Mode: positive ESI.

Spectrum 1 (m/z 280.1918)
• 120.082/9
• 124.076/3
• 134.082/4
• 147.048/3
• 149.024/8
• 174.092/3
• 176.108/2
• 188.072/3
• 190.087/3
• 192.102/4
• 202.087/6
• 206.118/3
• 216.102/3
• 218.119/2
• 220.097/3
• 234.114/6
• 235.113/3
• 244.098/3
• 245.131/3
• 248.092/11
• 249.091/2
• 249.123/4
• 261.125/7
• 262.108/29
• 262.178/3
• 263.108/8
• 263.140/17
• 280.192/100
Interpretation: No confident match or formula. RT 204 s.

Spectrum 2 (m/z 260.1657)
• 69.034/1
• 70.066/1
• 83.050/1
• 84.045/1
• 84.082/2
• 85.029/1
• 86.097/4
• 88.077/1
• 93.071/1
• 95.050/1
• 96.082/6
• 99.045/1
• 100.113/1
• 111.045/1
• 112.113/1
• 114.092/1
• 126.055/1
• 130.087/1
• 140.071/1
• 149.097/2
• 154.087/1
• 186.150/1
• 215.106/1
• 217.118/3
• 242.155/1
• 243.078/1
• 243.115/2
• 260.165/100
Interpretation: Ion formula C16H22NO2+; adduct and structure open. RT 205 s.
Assigned peaks: 260.165 C16H22NO2+ precursor; 242.155 C16H20NO+ (loss of H2O); 215.106 C14H15O2+ (loss of C2H7N); 154.087 C8H12NO2+; 149.097 C10H13O+; 140.071 C7H10NO2+; 130.087 C6H12NO2+; 126.055 C6H8NO2+; 114.092 C6H12NO+; 112.113 C7H14N+; 111.045 C6H7O2+; 100.113 C6H14N+; 99.045 C5H7O2+; 96.082 C6H10N+; 95.050 C6H7O+; 93.071 C7H9+; 88.077 C4H10NO+; 86.097 C5H12N+; 85.029 C4H5O2+; 84.082 C5H10N+; 84.045 C4H6NO+; 83.050 C5H7O+; 70.066 C4H8N+; 69.034 C4H5O+

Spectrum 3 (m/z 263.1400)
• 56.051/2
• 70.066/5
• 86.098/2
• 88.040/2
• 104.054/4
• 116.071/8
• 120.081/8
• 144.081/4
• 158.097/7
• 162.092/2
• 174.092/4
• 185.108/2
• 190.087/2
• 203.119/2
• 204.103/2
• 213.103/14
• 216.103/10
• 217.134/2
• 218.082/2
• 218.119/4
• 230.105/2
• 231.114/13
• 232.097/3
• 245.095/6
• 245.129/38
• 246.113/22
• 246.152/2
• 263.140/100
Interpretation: Ion formula C14H19N2O3+; adduct and structure open. RT 206 s.
Assigned peaks: 263.140 C14H19N2O3+ precursor; 246.113 C14H16NO3+ (loss of NH3); 245.129 C14H17N2O2+ (loss of H2O); 232.097 C13H14NO3+ (loss of CH5N); 231.114 C13H15N2O2+ (loss of CH4O); 218.119 C13H16NO2+ (loss of CH3NO); 218.082 C12H12NO3+ (loss of C2H7N); 217.134 C13H17N2O+ (loss of CH2O2); 216.103 C13H14NO2+ (loss of CH5NO); 213.103 C13H13N2O+ (loss of CH6O2); 204.103 C12H14NO2+ (loss of C2H5NO); 203.119 C12H15N2O+ (loss of C2H4O2); 190.087 C11H12NO2+ (loss of C3H7NO); 185.108 C12H13N2+ (loss of C2H6O3); 174.092 C11H12NO+ (loss of C3H7NO2); 162.092 C10H12NO+; 158.097 C11H12N+; 144.081 C10H10N+; 120.081 C8H10N+; 116.071 C5H10NO2+; 88.040 C3H6NO2+; 86.098 C5H12N+; 70.066 C4H8N+; 56.051 C3H6N+

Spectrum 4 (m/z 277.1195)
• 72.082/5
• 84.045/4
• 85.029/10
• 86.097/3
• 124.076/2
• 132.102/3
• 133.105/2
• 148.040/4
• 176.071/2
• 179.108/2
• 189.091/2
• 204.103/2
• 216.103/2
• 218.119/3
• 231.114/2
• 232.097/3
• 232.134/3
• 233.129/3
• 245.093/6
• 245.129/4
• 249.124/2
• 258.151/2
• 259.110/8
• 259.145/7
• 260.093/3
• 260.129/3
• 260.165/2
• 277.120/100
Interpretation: Ion formula C14H17N2O4+; adduct and structure open. RT 208 s.
Assigned peaks: 277.120 C14H17N2O4+ precursor; 260.093 C14H14NO4+ (loss of NH3); 259.110 C14H15N2O3+ (loss of H2O); 249.124 C13H17N2O3+ (loss of CO); 245.093 C13H13N2O3+ (loss of CH4O); 233.129 C13H17N2O2+ (loss of CO2); 232.097 C13H14NO3+ (loss of CH3NO); 231.114 C13H15N2O2+ (loss of CH2O2); 218.119 C13H16NO2+ (loss of CHNO2); 216.103 C13H14NO2+ (loss of CH3NO2); 204.103 C12H14NO2+ (loss of C2H3NO2); 189.091 C12H13O2+ (loss of C2H4N2O2); 179.108 C11H15O2+ (loss of C3H2N2O2); 176.071 C10H10NO2+; 148.040 C8H6NO2+; 124.076 C7H10NO+; 86.097 C5H12N+; 85.029 C4H5O2+; 84.045 C4H6NO+; 72.082 C4H10N+

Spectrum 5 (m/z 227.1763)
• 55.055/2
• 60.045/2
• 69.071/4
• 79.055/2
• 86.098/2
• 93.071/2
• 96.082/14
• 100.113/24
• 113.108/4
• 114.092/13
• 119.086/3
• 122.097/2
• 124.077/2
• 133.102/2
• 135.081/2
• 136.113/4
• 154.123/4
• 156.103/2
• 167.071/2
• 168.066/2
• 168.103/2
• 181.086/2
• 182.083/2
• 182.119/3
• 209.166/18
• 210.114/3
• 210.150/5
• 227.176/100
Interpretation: Ion formula C12H23N2O2+; adduct and structure open. RT 209 s.
Assigned peaks: 227.176 C12H23N2O2+ precursor; 210.150 C12H20NO2+ (loss of NH3); 209.166 C12H21N2O+ (loss of H2O); 182.119 C10H16NO2+ (loss of C2H7N); 168.103 C9H14NO2+ (loss of C3H9N); 156.103 C8H14NO2+ (loss of C4H9N); 154.123 C9H16NO+ (loss of C3H7NO); 136.113 C9H14N+ (loss of C3H9NO2); 135.081 C9H11O+ (loss of C3H12N2O); 124.077 C7H10NO+; 122.097 C8H12N+; 119.086 C9H11+; 114.092 C6H12NO+; 113.108 C6H13N2+; 100.113 C6H14N+; 96.082 C6H10N+; 93.071 C7H9+; 86.098 C5H12N+; 79.055 C6H7+; 69.071 C5H9+; 60.045 C2H6NO+; 55.055 C4H7+

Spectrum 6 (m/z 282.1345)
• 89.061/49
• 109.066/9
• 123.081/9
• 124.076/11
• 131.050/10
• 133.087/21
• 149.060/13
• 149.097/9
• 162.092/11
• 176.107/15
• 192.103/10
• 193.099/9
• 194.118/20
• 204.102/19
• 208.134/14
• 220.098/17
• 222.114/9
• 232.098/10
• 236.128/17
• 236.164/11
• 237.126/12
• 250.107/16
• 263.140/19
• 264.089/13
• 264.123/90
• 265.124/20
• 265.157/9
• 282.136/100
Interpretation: C14H20NO5+; most likely C14H19NO5 as [M+H]+. No structure assigned. RT 211 s.
Assigned peaks: 282.136 C14H20NO5+ precursor; 264.123 C14H18NO4+ (loss of H2O); 250.107 C13H16NO4+ (loss of CH4O); 236.128 C13H18NO3+ (loss of CH2O2); 232.098 C13H14NO3+ (loss of CH6O2); 222.114 C12H16NO3+ (loss of C2H4O2); 220.098 C12H14NO3+ (loss of C2H6O2); 208.134 C12H18NO2+ (loss of C2H2O3); 204.102 C12H14NO2+ (loss of C2H6O3); 194.118 C11H16NO2+ (loss of C3H4O3); 192.103 C11H14NO2+ (loss of C3H6O3); 176.107 C11H14NO+; 162.092 C10H12NO+; 149.097 C10H13O+; 149.060 C9H9O2+; 131.050 C9H7O+; 124.076 C7H10NO+; 109.066 C7H9O+; 89.061 C4H9O2+

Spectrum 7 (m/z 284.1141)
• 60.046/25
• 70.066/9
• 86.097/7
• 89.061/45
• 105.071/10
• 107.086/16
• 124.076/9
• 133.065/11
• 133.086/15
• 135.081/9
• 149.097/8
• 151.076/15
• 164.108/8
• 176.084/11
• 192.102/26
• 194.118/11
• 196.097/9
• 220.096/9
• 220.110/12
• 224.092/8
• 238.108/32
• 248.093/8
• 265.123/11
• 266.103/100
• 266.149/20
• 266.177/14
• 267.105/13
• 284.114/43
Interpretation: Formula C13H17NO6 ([M+H]+), rings plus double bonds: 6. No structure assigned. RT 212 s.
Assigned peaks: 284.114 C13H18NO6+ precursor; 266.103 C13H16NO5+ (loss of H2O); 248.093 C13H14NO4+ (loss of 2 H2O); 238.108 C12H16NO4+ (loss of CH2O2); 224.092 C11H14NO4+ (loss of C2H4O2); 196.097 C10H14NO3+ (loss of C3H4O3); 194.118 C11H16NO2+ (loss of C2H2O4); 192.102 C11H14NO2+ (loss of C2H4O4); 164.108 C10H14NO+; 151.076 C9H11O2+; 149.097 C10H13O+; 135.081 C9H11O+; 133.065 C9H9O+; 124.076 C7H10NO+; 107.086 C8H11+; 105.071 C8H9+; 89.061 C4H9O2+; 86.097 C5H12N+; 70.066 C4H8N+; 60.046 C2H6NO+

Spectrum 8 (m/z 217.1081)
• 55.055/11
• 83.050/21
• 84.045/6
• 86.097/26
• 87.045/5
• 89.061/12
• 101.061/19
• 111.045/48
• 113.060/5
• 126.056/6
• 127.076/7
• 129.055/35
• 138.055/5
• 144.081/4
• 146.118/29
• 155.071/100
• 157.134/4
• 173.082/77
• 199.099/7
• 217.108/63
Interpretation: No confident match or formula. RT 212 s.

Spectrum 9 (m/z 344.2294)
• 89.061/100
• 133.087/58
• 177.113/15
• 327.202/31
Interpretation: Best structure, with high confidence: heptaethylene glycol, OCCOCCOCCOCCOCCOCCOCCO (C14H30O8, [M+NH4]+). Class: Organooxygen compounds. RT 212 s.
Structure candidates for C14H30O8 [M+NH4]+, most likely first: 96% heptaethylene glycol, OCCOCCOCCOCCOCCOCCOCCO; 4% none of these
Assigned peaks: 327.202 C14H31O8+ (loss of NH3); 177.113 C8H17O4+ (*CCOCCOCCOCCO); 89.061 C4H9O2+ (*CCOCCO)

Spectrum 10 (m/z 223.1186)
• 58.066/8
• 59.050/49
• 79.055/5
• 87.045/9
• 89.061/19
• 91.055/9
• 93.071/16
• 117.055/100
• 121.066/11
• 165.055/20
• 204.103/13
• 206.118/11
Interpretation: C9H19O6+; most likely C9H18O6 as [M+H]+. No structure assigned. RT 214 s.
Assigned peaks: 121.066 C8H9O+; 117.055 C5H9O3+; 93.071 C7H9+; 91.055 C7H7+; 89.061 C4H9O2+; 87.045 C4H7O2+; 79.055 C6H7+; 59.050 C3H7O+

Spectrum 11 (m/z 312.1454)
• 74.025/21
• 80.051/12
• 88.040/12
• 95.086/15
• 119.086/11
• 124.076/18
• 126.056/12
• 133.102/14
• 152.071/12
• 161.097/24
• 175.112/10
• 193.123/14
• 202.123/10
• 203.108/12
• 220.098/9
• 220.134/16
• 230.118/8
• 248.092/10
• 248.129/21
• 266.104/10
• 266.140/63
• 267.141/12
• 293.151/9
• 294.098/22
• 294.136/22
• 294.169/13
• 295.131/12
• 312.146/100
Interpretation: C15H22NO6+; most likely C15H21NO6 as [M+H]+. No structure assigned. RT 214 s.
Structure candidates for C15H21NO6 [M+H]+, most likely first: 11% Domoic acid, CC(=CC=CC(C)C(=O)O)C1CNC(C(=O)O)C1CC(=O)O; 89% none of these
Assigned peaks: 312.146 C15H22NO6+ precursor; 294.136 C15H20NO5+ (loss of H2O); 266.140 C14H20NO4+ (loss of CH2O2); 266.104 C13H16NO5+ (loss of C2H6O); 248.129 C14H18NO3+ (loss of CH2O2 + H2O); 248.092 C13H14NO4+ (loss of C2H8O2); 230.118 C14H16NO2+ (loss of CH6O4); 220.134 C13H18NO2+ (loss of C2H4O4); 220.098 C12H14NO3+ (loss of C3H8O3); 203.108 C13H15O2+; 202.123 C13H16NO+; 193.123 C12H17O2+; 175.112 C12H15O+; 161.097 C11H13O+; 152.071 C8H10NO2+; 126.056 C6H8NO2+; 124.076 C7H10NO+; 119.086 C9H11+; 95.086 C7H11+; 88.040 C3H6NO2+; 80.051 C5H6N+; 74.025 C2H4NO2+

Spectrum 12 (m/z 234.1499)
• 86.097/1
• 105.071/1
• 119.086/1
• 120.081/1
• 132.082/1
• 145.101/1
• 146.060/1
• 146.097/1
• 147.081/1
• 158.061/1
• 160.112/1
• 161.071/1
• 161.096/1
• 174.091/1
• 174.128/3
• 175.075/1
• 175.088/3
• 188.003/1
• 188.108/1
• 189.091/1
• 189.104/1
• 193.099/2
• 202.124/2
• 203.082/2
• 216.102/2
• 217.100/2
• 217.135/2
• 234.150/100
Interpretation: Ion formula C14H20NO2+; adduct and structure open. RT 214 s.
Assigned peaks: 234.150 C14H20NO2+ precursor; 202.124 C13H16NO+ (loss of CH4O); 189.091 C12H13O2+ (loss of C2H7N); 188.108 C12H14NO+ (loss of C2H6O); 175.075 C11H11O2+ (loss of C3H9N); 174.128 C12H16N+ (loss of C2H4O2); 174.091 C11H12NO+ (loss of C3H8O); 161.096 C11H13O+ (loss of C3H7NO); 160.112 C11H14N+ (loss of C3H6O2); 147.081 C10H11O+ (loss of C4H9NO); 146.097 C10H12N+ (loss of C4H8O2); 146.060 C9H8NO+ (loss of C5H12O); 145.101 C11H13+ (loss of C3H7NO2); 132.082 C9H10N+; 120.081 C8H10N+; 119.086 C9H11+; 105.071 C8H9+; 86.097 C5H12N+

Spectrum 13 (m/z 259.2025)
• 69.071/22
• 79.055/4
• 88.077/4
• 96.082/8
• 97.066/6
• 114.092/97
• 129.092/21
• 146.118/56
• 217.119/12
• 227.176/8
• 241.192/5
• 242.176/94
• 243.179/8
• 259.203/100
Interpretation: C13H27N2O3+; most likely C13H26N2O3 as [M+H]+. No structure assigned. Class: Fatty Acyls. RT 215 s.
Structure candidates for C13H26N2O3 [M+H]+, most likely first: 14% methyl 6-(6-aminohexanoylamino)hexanoate, COC(=O)CCCCCNC(=O)CCCCCN (in silico); 86% none of these
Assigned peaks: 259.203 C13H27N2O3+ precursor; 242.176 C13H24NO3+ (loss of NH3); 241.192 C13H25N2O2+ (loss of H2O); 227.176 C12H23N2O2+ (loss of CH4O); 146.118 C7H16NO2+; 129.092 C7H13O2+; 114.092 C6H12NO+; 97.066 C6H9O+; 96.082 C6H10N+; 88.077 C4H10NO+; 79.055 C6H7+; 69.071 C5H9+

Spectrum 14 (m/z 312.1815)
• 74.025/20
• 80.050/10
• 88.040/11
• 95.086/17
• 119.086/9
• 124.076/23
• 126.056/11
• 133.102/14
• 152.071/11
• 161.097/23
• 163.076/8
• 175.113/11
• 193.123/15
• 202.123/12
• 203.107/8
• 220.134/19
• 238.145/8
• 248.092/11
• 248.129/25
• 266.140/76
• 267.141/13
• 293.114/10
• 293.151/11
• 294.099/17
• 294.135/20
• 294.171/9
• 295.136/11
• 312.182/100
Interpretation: Ion formula C16H26NO5+; adduct and structure open. RT 215 s.
Assigned peaks: 312.182 C16H26NO5+ precursor; 294.171 C16H24NO4+ (loss of H2O); 266.140 C14H20NO4+ (loss of C2H6O); 248.129 C14H18NO3+ (loss of C2H8O2); 238.145 C13H20NO3+ (loss of C3H6O2); 220.134 C13H18NO2+ (loss of C3H8O3); 203.107 C13H15O2+; 202.123 C13H16NO+; 193.123 C12H17O2+; 175.113 C12H15O+; 163.076 C10H11O2+; 161.097 C11H13O+; 152.071 C8H10NO2+; 126.056 C6H8NO2+; 124.076 C7H10NO+; 119.086 C9H11+; 95.086 C7H11+; 88.040 C3H6NO2+; 80.050 C5H6N+; 74.025 C2H4NO2+

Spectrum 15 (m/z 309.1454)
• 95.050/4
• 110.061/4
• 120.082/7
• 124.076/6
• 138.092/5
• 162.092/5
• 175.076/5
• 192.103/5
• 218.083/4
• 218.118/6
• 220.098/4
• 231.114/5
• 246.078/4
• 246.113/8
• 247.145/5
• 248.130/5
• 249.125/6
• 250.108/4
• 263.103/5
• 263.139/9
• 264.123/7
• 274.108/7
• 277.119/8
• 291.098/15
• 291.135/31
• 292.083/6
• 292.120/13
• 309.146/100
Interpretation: Ion formula C15H21N2O5+; adduct and structure open. RT 215 s.
Assigned peaks: 309.146 C15H21N2O5+ precursor; 292.120 C15H18NO5+ (loss of NH3); 291.135 C15H19N2O4+ (loss of H2O); 277.119 C14H17N2O4+ (loss of CH4O); 274.108 C15H16NO4+ (loss of H2O + NH3); 264.123 C14H18NO4+ (loss of CH3NO); 263.139 C14H19N2O3+ (loss of CH2O2); 263.103 C13H15N2O4+ (loss of C2H6O); 250.108 C13H16NO4+ (loss of C2H5NO); 249.125 C13H17N2O3+ (loss of C2H4O2); 248.130 C14H18NO3+ (loss of CH3NO2); 247.145 C14H19N2O2+ (loss of CH2O3); 246.113 C14H16NO3+ (loss of CH5NO2); 246.078 C13H12NO4+ (loss of C2H9NO); 231.114 C13H15N2O2+ (loss of C2H6O3); 220.098 C12H14NO3+ (loss of C3H7NO2); 218.118 C13H16NO2+ (loss of C2H5NO3); 218.083 C12H12NO3+ (loss of C3H9NO2); 192.103 C11H14NO2+; 175.076 C11H11O2+; 162.092 C10H12NO+; 138.092 C8H12NO+; 124.076 C7H10NO+; 120.082 C8H10N+; 110.061 C6H8NO+; 95.050 C6H7O+

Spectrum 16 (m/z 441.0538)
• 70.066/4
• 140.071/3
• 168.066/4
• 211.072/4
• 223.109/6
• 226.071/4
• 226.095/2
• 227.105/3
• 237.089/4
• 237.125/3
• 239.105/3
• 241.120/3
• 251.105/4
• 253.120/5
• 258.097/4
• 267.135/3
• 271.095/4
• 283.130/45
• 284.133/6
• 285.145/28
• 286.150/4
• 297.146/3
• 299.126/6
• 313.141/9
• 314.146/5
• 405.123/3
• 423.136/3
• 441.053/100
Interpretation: Unknown. RT 216 s.

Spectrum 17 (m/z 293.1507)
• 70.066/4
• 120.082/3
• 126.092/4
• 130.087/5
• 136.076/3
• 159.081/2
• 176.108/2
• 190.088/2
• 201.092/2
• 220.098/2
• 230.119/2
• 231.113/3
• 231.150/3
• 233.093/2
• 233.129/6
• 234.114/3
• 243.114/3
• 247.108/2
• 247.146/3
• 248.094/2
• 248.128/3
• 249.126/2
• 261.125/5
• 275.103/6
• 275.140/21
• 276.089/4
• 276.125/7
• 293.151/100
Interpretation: Ion formula C15H21N2O4+; adduct and structure open. RT 218 s.
Assigned peaks: 293.151 C15H21N2O4+ precursor; 276.125 C15H18NO4+ (loss of NH3); 275.140 C15H19N2O3+ (loss of H2O); 261.125 C14H17N2O3+ (loss of CH4O); 249.126 C13H17N2O3+ (loss of C2H4O); 248.128 C14H18NO3+ (loss of CH3NO); 248.094 C13H14NO4+ (loss of C2H7N); 247.146 C14H19N2O2+ (loss of CH2O2); 247.108 C13H15N2O3+ (loss of C2H6O); 243.114 C14H15N2O2+ (loss of CH6O2); 234.114 C13H16NO3+ (loss of C2H5NO); 233.129 C13H17N2O2+ (loss of C2H4O2); 233.093 C12H13N2O3+ (loss of C3H8O); 231.150 C14H19N2O+ (loss of CH2O3); 231.113 C13H15N2O2+ (loss of C2H6O2); 230.119 C14H16NO2+ (loss of CH5NO2); 220.098 C12H14NO3+ (loss of C3H7NO); 201.092 C13H13O2+ (loss of C2H8N2O2); 190.088 C11H12NO2+; 176.108 C11H14NO+; 159.081 C11H11O+; 136.076 C8H10NO+; 130.087 C6H12NO2+; 126.092 C7H12NO+; 120.082 C8H10N+; 70.066 C4H8N+

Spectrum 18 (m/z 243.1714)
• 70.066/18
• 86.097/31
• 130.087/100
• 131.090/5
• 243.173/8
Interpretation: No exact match. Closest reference: H-Ile-Pro-OH, CCC(C)C(N)C(=O)N1CCCC1C(=O)O ([M+H]+ 229.1547), shifted by +14.0157 (+CH2). So [M+H]+ of C12H22N2O3. Most simply one more CH2 (methylated form or homolog), position undetermined. RT 219 s.
Assigned peaks: 243.173 C12H23N2O3+ precursor; 130.087 C6H12NO2+; 86.097 C5H12N+; 70.066 C4H8N+

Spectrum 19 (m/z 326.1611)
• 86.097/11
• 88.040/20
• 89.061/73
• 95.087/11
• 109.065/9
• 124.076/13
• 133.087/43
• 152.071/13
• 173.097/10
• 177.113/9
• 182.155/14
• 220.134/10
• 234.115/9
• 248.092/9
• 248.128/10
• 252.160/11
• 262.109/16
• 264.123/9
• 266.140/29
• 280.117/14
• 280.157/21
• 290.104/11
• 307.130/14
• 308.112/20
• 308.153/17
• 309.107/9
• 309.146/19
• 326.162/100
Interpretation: C16H24NO6+; most likely C16H23NO6 as [M+H]+. No structure assigned. Class: Carboxylic acids and derivatives. RT 220 s.
Assigned peaks: 326.162 C16H24NO6+ precursor; 308.153 C16H22NO5+ (loss of H2O); 280.157 C15H22NO4+ (loss of CH2O2); 280.117 C14H18NO5+ (loss of C2H6O); 266.140 C14H20NO4+ (loss of C2H4O2); 264.123 C14H18NO4+ (loss of C2H6O2); 262.109 C14H16NO4+ (loss of C2H8O2); 252.160 C14H22NO3+ (loss of C2H2O3); 248.128 C14H18NO3+ (loss of C2H6O3); 248.092 C13H14NO4+ (loss of C3H10O2); 234.115 C13H16NO3+ (loss of C3H8O3); 220.134 C13H18NO2+; 182.155 C11H20NO+; 177.113 C8H17O4+; 173.097 C12H13O+; 152.071 C8H10NO2+; 124.076 C7H10NO+; 109.065 C7H9O+; 95.087 C7H11+; 89.061 C4H9O2+; 88.040 C3H6NO2+; 86.097 C5H12N+

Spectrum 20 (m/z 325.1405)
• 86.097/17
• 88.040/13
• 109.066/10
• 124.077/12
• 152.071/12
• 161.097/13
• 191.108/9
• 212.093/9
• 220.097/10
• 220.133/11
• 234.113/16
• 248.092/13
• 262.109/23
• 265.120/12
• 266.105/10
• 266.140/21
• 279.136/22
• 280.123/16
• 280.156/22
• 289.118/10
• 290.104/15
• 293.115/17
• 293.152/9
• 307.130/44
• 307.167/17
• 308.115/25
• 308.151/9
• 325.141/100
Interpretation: Ion formula C15H21N2O6+; adduct and structure open. RT 221 s.
Assigned peaks: 325.141 C15H21N2O6+ precursor; 308.115 C15H18NO6+ (loss of NH3); 307.130 C15H19N2O5+ (loss of H2O); 293.115 C14H17N2O5+ (loss of CH4O); 290.104 C15H16NO5+ (loss of H2O + NH3); 289.118 C15H17N2O4+ (loss of 2 H2O); 279.136 C14H19N2O4+ (loss of CH2O2); 266.140 C14H20NO4+ (loss of CHNO2); 266.105 C13H16NO5+ (loss of C2H5NO); 265.120 C13H17N2O4+ (loss of C2H4O2); 262.109 C14H16NO4+ (loss of CH5NO2); 248.092 C13H14NO4+ (loss of C2H7NO2); 234.113 C13H16NO3+ (loss of C2H5NO3); 220.133 C13H18NO2+; 220.097 C12H14NO3+; 212.093 C10H14NO4+; 191.108 C12H15O2+; 161.097 C11H13O+; 152.071 C8H10NO2+; 124.077 C7H10NO+; 109.066 C7H9O+; 88.040 C3H6NO2+; 86.097 C5H12N+

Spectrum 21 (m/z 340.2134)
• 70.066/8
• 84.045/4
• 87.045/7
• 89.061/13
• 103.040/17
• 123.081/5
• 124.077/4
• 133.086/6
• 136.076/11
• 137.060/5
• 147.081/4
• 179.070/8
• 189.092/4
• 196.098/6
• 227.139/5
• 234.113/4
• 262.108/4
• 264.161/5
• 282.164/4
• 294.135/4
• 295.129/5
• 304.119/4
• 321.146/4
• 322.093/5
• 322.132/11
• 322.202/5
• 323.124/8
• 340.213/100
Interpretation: Ion formula C18H30NO5+; adduct and structure open. RT 221 s.
Assigned peaks: 340.213 C18H30NO5+ precursor; 322.202 C18H28NO4+ (loss of H2O); 264.161 C15H22NO3+ (loss of C3H8O2); 196.098 C10H14NO3+; 179.070 C10H11O3+; 147.081 C10H11O+; 137.060 C8H9O2+; 136.076 C8H10NO+; 124.077 C7H10NO+; 103.040 C4H7O3+; 87.045 C4H7O2+; 84.045 C4H6NO+; 70.066 C4H8N+

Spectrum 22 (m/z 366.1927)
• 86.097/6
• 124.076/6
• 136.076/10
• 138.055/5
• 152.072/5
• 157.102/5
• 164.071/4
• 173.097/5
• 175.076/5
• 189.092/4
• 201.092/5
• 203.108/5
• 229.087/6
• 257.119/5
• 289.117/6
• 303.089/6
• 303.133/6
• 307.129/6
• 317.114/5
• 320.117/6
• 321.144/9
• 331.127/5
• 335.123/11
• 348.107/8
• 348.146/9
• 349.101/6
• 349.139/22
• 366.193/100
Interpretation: No annotation. RT 225 s.

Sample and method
Listed for the study as a whole: Synechococcus, environmental samples
Mass spectrometer: Q Exactive
Sample metadata: method: Pos mode, MS2
Data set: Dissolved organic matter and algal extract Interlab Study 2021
Keywords: Marine water, Phytoplankton
Accession: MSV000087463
